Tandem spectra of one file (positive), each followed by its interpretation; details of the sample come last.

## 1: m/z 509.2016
very strong, >60%: [121.101 [C9H13+] 301.143 [C18H21O4+]]
strong, 25-60%: [93.070 [C7H9+] 149.096 [C10H13O+] 205.086 [C12H13O3+] 211.060 [C10H11O5+] 283.132 [C18H19O3+] 319.154 [C18H23O5+ loss of C7H10O6]]
medium, 5-25%: [69.034 [C4H5O+] 85.029 [C4H5O2+] 107.086 [C8H11+] 109.028 [C6H5O2+] 109.101 [C8H13+] 119.086 [C9H11+] 127.039 [C6H7O3+] 137.059 [C8H9O2+] 165.055 [C9H9O3+] 167.106 [C10H15O2+] 187.075 [C12H11O2+] 245.080 [C14H13O4+] 251.091 [C13H15O5+] 255.137 [C17H19O2+] 273.147 293.140 329.138 [C19H21O5+ loss of C6H12O6] 347.147 491.191 [C25H31O10+ loss of H2O]]
weak, <5%: [233.081 [C13H13O4+]]
Interpretation: Ion formula C25H33O11+; adduct and structure open. Confidence 0.98. tR 5.0 min.

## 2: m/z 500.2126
very strong, >60%: [121.101 [C9H13+] 149.096 [C10H13O+]]
strong, 25-60%: [93.070 [C7H9+] 167.107 [C10H15O2+]]
medium, 5-25%: [69.034 [C4H5O+] 107.086 [C8H11+] 119.086 [C9H11+] 127.039 [C6H7O3+] 293.137 311.149 [C16H23O6+ loss of C7H11NO5] 320.294 338.305]
weak, <5%: [75.045 97.028 [C5H5O2+] 109.028 [C6H5O2+] 139.037 140.079 192.107]
Interpretation: Likely formula C23H30O11 ([M+NH4]+, ion C23H34NO11+). Confidence 0.98. tR 5.0 min.

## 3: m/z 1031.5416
very strong, >60%: [85.029 [C4H5O2+] 129.055 [C6H9O3+] 253.194 [C19H25+]]
strong, 25-60%: [271.206 [C19H27O+] 869.490 [C45H73O16+ loss of C6H10O5]]
medium, 5-25%: [75.045 [C3H7O2+] 87.044 [C4H7O2+] 97.029 [C5H5O2+] 109.065 [C7H9O+] 111.044 [C6H7O2+] 115.075 [C6H11O2+] 127.039 [C6H7O3+] 145.050 [C6H9O4+] 147.065 [C6H11O4+] 147.116 [C11H15+] 167.106 [C10H15O2+] 239.091 [C12H15O5+] 275.113 [C12H19O7+] 283.240 293.123 [C12H21O8+] 321.859 337.949 397.308 415.321 [C27H43O3+] 473.257 725.371]
Interpretation: Ion formula C51H83O21+; adduct and structure open. Confidence 1.00. tR 5.1 min.
Possible structures (probability): 29% Protodioscin, CC(CCC1(O)OC2CC3C4CC=C5CC(OC6OC(CO)C(OC7OC(C)C(O)C(O)C7O)C(O)C6OC6OC(C)C(O)C(O)C6O)CCC5(C)C4CCC3(C)C2C1C)COC1OC(CO)C(O)C(O)C1O as [M+H-H2O]+; 6% Pseudoprotodioscin, CC1=C(CCC(C)COC2OC(CO)C(O)C(O)C2O)OC2CC3C4CC=C5CC(OC6OC(CO)C(OC7OC(C)C(O)C(O)C7O)C(O)C6OC6OC(C)C(O)C(O)C6O)CCC5(C)C4CCC3(C)C12 as [M+H]+; 4% CC(CCC1(O)OC2CC3C4CC=C5CC(OC6OC(CO)C(O)C(OC7OC(C)C(O)C(O)C7O)C6OC6OC(C)C(O)C(O)C6O)CCC5(C)C4CCC3(C)C2C1C)COC1OC(CO)C(O)C(O)C1O as [M+H-H2O]+; 61% other

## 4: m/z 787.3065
very strong, >60%: [201.054 [C12H9O3+] 460.175 [C27H26NO6+] 650.222 [C34H36NO12+ loss of C8H11NO]]
strong, 25-60%: [323.091 [C19H15O5+] 364.117 [C21H18NO5+] 488.169 [C28H26NO7+]]
medium, 5-25%: [85.029 [C4H5O2+] 121.065 [C8H9O+] 297.112 [C18H17O4+] 485.143 [C25H25O10+] 622.228 [C33H36NO11+ loss of C9H11NO2]]
weak, <5%: [69.034 97.029 164.071 265.086 282.089 291.065]
Interpretation: Likely formula C42H46N2O13 ([M+H]+, ion C42H47N2O13+). Confidence 0.96. tR 5.1 min.

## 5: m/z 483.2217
very strong, >60%: [105.070 [C8H9+] 217.158 [C15H21O+]]
medium, 5-25%: [85.029 [C4H5O2+] 95.086 [C7H11+] 107.086 [C8H11+] 109.065 [C7H9O+] 119.086 [C9H11+] 127.039 [C6H7O3+] 159.117 [C12H15+] 161.096 [C11H13O+] 175.112 [C12H15O+] 175.148 [C13H19+] 189.163 [C14H21+] 199.148 [C15H19+] 235.169 [C15H23O2+]]
weak, <5%: [99.044 105.018 109.102 111.081 121.065 121.101 [C9H13+] 123.081 133.101 147.080 157.101]
Interpretation: Ion formula C24H35O10+; adduct and structure open. Confidence 0.99. tR 5.6 min.

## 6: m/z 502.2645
very strong, >60%: [201.164 [C15H21+]]
medium, 5-25%: [85.029 [C4H5O2+] 95.086 [C7H11+] 97.029 [C5H5O2+] 105.019 [C3H5O4+] 105.070 [C8H9+] 107.086 [C8H11+] 119.086 [C9H11+] 127.039 [C6H7O3+] 145.050 [C6H9O4+] 145.102 [C11H13+] 148.856 159.116 [C12H15+] 189.834 219.175 [C15H23O+] 231.050 [C9H11O7+] 337.169 337.205 337.242 421.264]
Interpretation: Likely formula C24H36O10 ([M+NH4]+, ion C24H40NO10+). Likely class: Prenol lipids. Confidence 0.92. tR 5.9 min.

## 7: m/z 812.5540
very strong, >60%: [313.273 [C19H37O3+]]
strong, 25-60%: [551.502 [C35H67O4+]]
medium, 5-25%: [109.101 [C8H13+] 166.140 184.073 194.234 215.229 239.236 [C16H31O+] 377.317 539.290 552.509 757.010]
weak, <5%: [129.952 398.083]
Interpretation: Level 3: SQDG 16:0_16:0 | C41H78O12S | [M+NH4]+. The spectrum gives chain length, not branching or attachment site. tR 7.3 min.

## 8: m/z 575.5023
very strong, >60%: [575.502 [precursor]]
strong, 25-60%: [57.071 [C4H9+] 81.070 [C6H9+] 95.086 [C7H11+]]
medium, 5-25%: [55.055 [C4H7+] 67.055 [C5H7+] 69.070 [C5H9+] 71.086 [C5H11+] 83.086 [C6H11+] 85.102 [C6H13+] 93.070 [C7H9+] 97.102 [C7H13+] 107.086 [C8H11+] 109.101 [C8H13+] 119.086 [C9H11+] 121.101 [C9H13+] 123.117 [C9H15+] 137.132 [C10H17+] 147.117 [C11H15+] 239.237 [C16H31O+] 263.237 [C18H31O+]]
weak, <5%: [79.055 [C6H7+] 91.055 [C7H7+] 111.117 [C8H15+] 125.134 135.117 [C10H15+] 151.148 [C11H19+] 540.790]
Interpretation: Likely formula C37H68O5 ([M+H-H2O]+, ion C37H67O4+). Confidence 0.94. tR 7.5 min.

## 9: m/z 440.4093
very strong, >60%: [440.409 [precursor]]
strong, 25-60%: [340.320 [C21H42NO2+ loss of C6H12O]]
medium, 5-25%: [62.061 [C2H8NO+] 283.262 [C18H35O2+ loss of C9H19NO] 300.289 [C18H38NO2+ loss of C9H16O]]
weak, <5%: [81.071 101.872 102.092 [C5H12NO+] 123.117 [C9H15+] 232.207 242.032 337.324 337.358 384.350]
Interpretation: Likely formula C27H53NO3 ([M+H]+, ion C27H54NO3+). Confidence 0.96. tR 7.5 min.
Possible structures for C27H53NO3 [M+H]+ (probability): 20% CCCCCCCCCCCCCCCC(=O)OCCN1C(C)(C)CC(O)CC1(C)C (in silico); 80% other

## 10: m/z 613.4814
very strong, >60%: [613.481 [precursor]]
strong, 25-60%: [335.257 [C21H35O3+]]
medium, 5-25%: [67.055 [C5H7+] 81.070 [C6H9+] 93.070 [C7H9+] 95.086 [C7H11+] 107.086 [C8H11+] 109.101 [C8H13+] 119.086 [C9H11+] 121.101 [C9H13+] 123.117 [C9H15+] 131.085 [C10H11+] 133.101 [C10H13+] 135.117 [C10H15+] 145.101 [C11H13+] 147.117 [C11H15+] 149.132 [C11H17+] 159.117 [C12H15+] 161.132 [C12H17+] 163.148 [C12H19+] 173.132 [C13H17+] 241.197 259.205 [C18H27O+] 261.220 [C18H29O+] 333.242 [C21H33O3+] 337.273 [C21H37O3+] 521.433 595.472 [C39H63O4+ loss of H2O]]
Interpretation: Likely formula C39H64O5 ([M+H]+, ion C39H65O5+). Confidence 0.98. tR 7.7 min.

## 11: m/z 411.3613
very strong, >60%: [411.361 [precursor]]
strong, 25-60%: [393.351 [C29H45+ loss of H2O]]
medium, 5-25%: [69.070 [C5H9+] 81.070 [C6H9+] 95.086 [C7H11+] 107.086 [C8H11+] 109.101 [C8H13+] 121.101 [C9H13+] 123.117 [C9H15+] 133.101 [C10H13+] 135.117 [C10H15+] 145.101 [C11H13+] 147.117 [C11H15+] 149.132 [C11H17+] 157.101 [C12H13+] 159.117 [C12H15+] 161.132 [C12H17+] 163.148 [C12H19+] 175.111 [C12H15O+] 175.147 [C13H19+] 177.163 [C13H21+] 187.148 [C14H19+] 189.163 [C14H21+] 191.179 [C14H23+] 203.179 [C15H23+] 231.211 [C17H27+ loss of C12H20O]]
weak, <5%: [71.086 [C5H11+] 253.194 [C19H25+ loss of C10H22O]]
Interpretation: Ion formula C29H47O+; adduct and structure open. Confidence 1.00. tR 7.7 min.

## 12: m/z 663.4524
very strong, >60%: [495.265 [C30H40O4P+ loss of C12H24] 551.328 [C34H48O4P+ loss of C8H16]]
strong, 25-60%: [607.390 [C38H56O4P+ loss of C4H8]]
medium, 5-25%: [184.073 439.202 [C26H32O4P+] 663.453 [precursor]]
weak, <5%: [57.071 383.140 [C22H24O4P+]]
Interpretation: Level 2: Tris(2,4-di-tert-butylphenyl)phosphate | C42H63O4P | [M+H]+ | CC(C)(C)c1ccc(OP(=O)(Oc2ccc(C(C)(C)C)cc2C(C)(C)C)Oc2ccc(C(C)(C)C)cc2C(C)(C)C)c(C(C)(C)C)c1. tR 8.0 min.

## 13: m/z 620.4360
very strong, >60%: [89.060 [C4H9O2+] 133.086 [C6H13O3+]]
strong, 25-60%: [57.071 [C4H9+] 177.112 [C8H17O4+] 233.190 [C16H25O+] 277.216 [C18H29O2+]]
medium, 5-25%: [87.045 [C4H7O2+] 121.065 [C8H9O+] 131.070 [C6H11O3+] 147.080 [C10H11O+] 165.091 [C10H13O2+] 191.106 [C12H15O2+] 209.117 [C12H17O3+] 321.242 [C20H33O3+] 491.284 [C24H43O10+ loss of C8H19N] 603.410 [C32H59O10+ loss of NH3] 620.437 [precursor]]
weak, <5%: [149.096 [C10H13O+] 167.107 175.096 [C8H15O4+] 211.132 [C12H19O3+] 221.138 [C10H21O5+] 235.132 253.143 255.159 259.205 [C18H27O+] 275.237 303.231]
Interpretation: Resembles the [M+NH4]+ spectrum of Nonoxynol-9 (CCCCCCCCCc1ccc(OCCOCCOCCOCCOCCOCCOCCOCCOCCO)cc1, m/z 634.4525); the precursor differs by -CH2. Likely C32H58O10, observed as [M+NH4]+. Reads as one CH2 fewer (demethylated form or lower homolog). The scaffold is a hypothesis. tR 8.1 min.

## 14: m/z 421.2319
very strong, >60%: [421.232 [precursor]]
strong, 25-60%: [321.143 [C12H27NaO6P+ loss of C6H12O]]
medium, 5-25%: [146.982 [C2H5NaO4P+] 203.044 [C6H13NaO4P+] 221.055 [C6H15NaO5P+]]
weak, <5%: [57.071 109.100 179.220 217.158 [C15H21O+]]
Interpretation: Likely formula C18H39O7P ([M+Na]+, ion C18H39NaO7P+). Likely class: Organic phosphoric acids and derivatives. Confidence 1.00. tR 8.2 min.
Possible structures for C18H39O7P [M+Na]+ (probability): 17% Tri(butoxyethyl)phosphate, CCCCOCCOP(=O)(OCCOCCCC)OCCOCCCC; 83% other

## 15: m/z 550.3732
very strong, >60%: [265.179 [C16H25O3+]]
medium, 5-25%: [135.080 [C9H11O+] 173.096 [C12H13O+] 309.205 [C18H29O4+]]
weak, <5%: [131.107 175.111 191.106 209.117 253.143 [C14H21O4+]]
Interpretation: Ion formula C31H52NO7+; adduct and structure open. Likely class: Benzene and substituted derivatives. Confidence 1.00. tR 8.3 min.

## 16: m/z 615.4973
very strong, >60%: [615.497 [precursor]]
medium, 5-25%: [67.055 [C5H7+] 81.070 [C6H9+] 83.086 [C6H11+] 95.086 [C7H11+] 107.086 [C8H11+] 109.101 [C8H13+] 119.086 [C9H11+] 121.101 [C9H13+] 123.117 [C9H15+] 133.101 [C10H13+] 135.116 [C10H15+] 147.117 [C11H15+] 149.132 [C11H17+] 161.132 [C12H17+] 163.148 [C12H19+] 173.132 [C13H17+] 259.205 [C18H27O+] 261.221 [C18H29O+] 335.258 [C21H35O3+] 337.273 [C21H37O3+] 339.288 [C21H39O3+] 523.448 541.462 [C36H61O3+ loss of C3H6O2] 597.485]
weak, <5%: [69.070 [C5H9+] 97.101 [C7H13+] 159.117 [C12H15+]]
Interpretation: Ion formula C39H67O5+; adduct and structure open. Confidence 0.99. tR 8.4 min.

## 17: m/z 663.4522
very strong, >60%: [495.265 [C30H40O4P+ loss of C12H24] 551.327 [C34H48O4P+ loss of C8H16]]
strong, 25-60%: [439.202 [C26H32O4P+] 607.390 [C38H56O4P+ loss of C4H8]]
medium, 5-25%: [663.454 [precursor]]
weak, <5%: [57.071 177.054 383.140 [C22H24O4P+]]
Interpretation: Putatively Tris(2,4-di-tert-butylphenyl)phosphate (C42H63O4P, [M+H]+): CC(C)(C)c1ccc(OP(=O)(Oc2ccc(C(C)(C)C)cc2C(C)(C)C)Oc2ccc(C(C)(C)C)cc2C(C)(C)C)c(C(C)(C)C)c1 Isomers are not excluded. tR 8.4 min.

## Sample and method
Sample origin: Zamioculcas zamiifolia
Mass spectrometer: Orbitrap Fusion
This injection: material: stem; setting: botanical garden, adult live plants
Dataset: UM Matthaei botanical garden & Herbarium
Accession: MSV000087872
